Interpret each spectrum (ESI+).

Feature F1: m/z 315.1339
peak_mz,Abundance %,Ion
177.091,5,C11H13O2+
191.107,6,C12H15O2+
207.102,5,C12H15O3+
233.117,6,C14H17O3+ loss of C3H2N2O
237.103,7,C15H13N2O+ loss of C2H6O3
261.112,7,C15H17O4+ loss of C2H2N2
265.096,6,
279.123,7,
283.108,100,C16H15N2O3+ loss of CH4O
315.134,51,C17H19N2O4+ precursor
Identity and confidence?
C17H19N2O4+; most likely C17H18N2O4 as [M+H]+. No structure assigned. Confidence 0.92. Elutes at 4.4 min.

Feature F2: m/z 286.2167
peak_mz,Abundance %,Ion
91.054,4,C7H7+
93.070,3,C7H9+
95.086,6,C7H11+
117.070,5,C9H9+
160.112,4,C11H14N+
186.128,3,C13H16N+
251.128,2,
256.206,5,C18H26N+ loss of CH2O
268.206,29,C19H26N+ loss of H2O
286.217,100,C19H28NO+ precursor
Identity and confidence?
Ion formula C19H28NO+; adduct and structure open. Confidence 1.00. Elutes at 4.7 min.

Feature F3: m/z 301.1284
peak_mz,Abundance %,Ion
109.065,15,C7H9O+
135.081,2,
137.060,100,C8H9O2+
163.075,3,
191.071,5,C11H11O3+
209.081,2,
219.065,5,C12H11O4+ loss of C2H10O3
223.096,9,C12H15O4+ loss of C2H6O3
251.092,8,C13H15O5+ loss of CH6O2
269.102,13,C13H17O6+ loss of CH4O
Best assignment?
C14H21O7+; most likely C14H20O7 as [M+H]+. No structure assigned. Confidence 0.87. Elutes at 5.4 min.
Candidates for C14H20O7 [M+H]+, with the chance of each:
COC12CC3OC(C)(C1O)C1(O2)C(C)OC(=O)CC31OC, p=0.12
other, p=0.88

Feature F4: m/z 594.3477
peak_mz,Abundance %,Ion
81.034,51,C5H5O+
95.086,23,C7H11+
109.029,100,C6H5O2+
109.101,24,C8H13+
121.101,16,C9H13+
127.039,66,C6H7O3+
169.050,14,C8H9O4+
209.190,22,C14H25O+
229.071,82,C10H13O6+
395.243,20,
What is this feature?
C28H52NO12+; most likely C28H48O12 as [M+NH4]+. No structure assigned. Confidence 0.98. Elutes at 10.3 min.

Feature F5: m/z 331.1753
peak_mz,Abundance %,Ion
147.081,25,C10H11O+
161.096,29,C11H13O+
171.081,12,C12H11O+
179.107,12,C11H15O2+
189.091,99,
193.122,12,C12H17O2+
221.117,100,C13H17O3+
239.127,10,
249.112,25,C14H17O4+ loss of C2H10O3
253.144,27,C14H21O4+ loss of C2H6O3
What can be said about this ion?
C16H27O7+; most likely C16H26O7 as [M+H]+. No structure assigned. Confidence 0.95. Elutes at 7.1 min.

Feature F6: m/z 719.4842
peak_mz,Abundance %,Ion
81.070,3,
109.101,3,
110.096,4,
112.112,6,C7H14N+
156.102,100,C8H14NO2+
187.112,4,
665.455,8,
683.464,12,C40H63N2O7+ loss of 2 H2O
701.476,18,C40H65N2O8+ loss of H2O
719.487,73,C40H67N2O9+ precursor
Which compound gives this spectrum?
Ion formula probably C40H67N2O9+. Confidence 0.78. Elutes at 8.6 min.

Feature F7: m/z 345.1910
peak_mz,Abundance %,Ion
157.101,19,C12H13+
185.096,53,C13H13O+
199.112,51,C14H15O+
209.096,19,
217.123,48,C14H17O2+
227.107,100,C15H15O2+
245.118,70,C15H17O3+
259.133,60,C16H19O3+ loss of CH10O4
277.144,42,C16H21O4+ loss of CH8O3
291.159,36,C17H23O4+ loss of 3 H2O
What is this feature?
C17H29O7+; most likely C17H28O7 as [M+H]+. No structure assigned. Confidence 0.99. Elutes at 6.4 min.

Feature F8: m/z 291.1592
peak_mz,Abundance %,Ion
157.101,44,C12H13+
185.096,52,C13H13O+
199.112,41,C14H15O+ loss of C3H8O3
217.122,46,C14H17O2+ loss of C3H6O2
227.107,42,
231.139,36,C15H19O2+ loss of C2H4O2
245.154,37,C16H21O2+ loss of CH2O2
273.149,39,C17H21O3+ loss of H2O
273.185,32,
291.159,100,C17H23O4+ precursor
Best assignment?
Level 3: related to the [M+H-H2O]+ ion of artemisinin, CC1CCC2C(C)C(=O)OC3OC4(C)CCC1C32OO4, with +C2H2 (+26.0157 Da). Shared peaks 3, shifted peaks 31. That gives C17H23O4+. The formula is firmer than the structure. Elutes at 7.9 min.

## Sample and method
Source given for the study: environmental samples
MS platform: Q Exactive
Extract: solid phase extraction (PPL), methanol
Material: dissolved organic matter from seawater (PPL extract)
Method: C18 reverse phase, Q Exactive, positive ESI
Data set: Lab ETNP 2017 and 2018
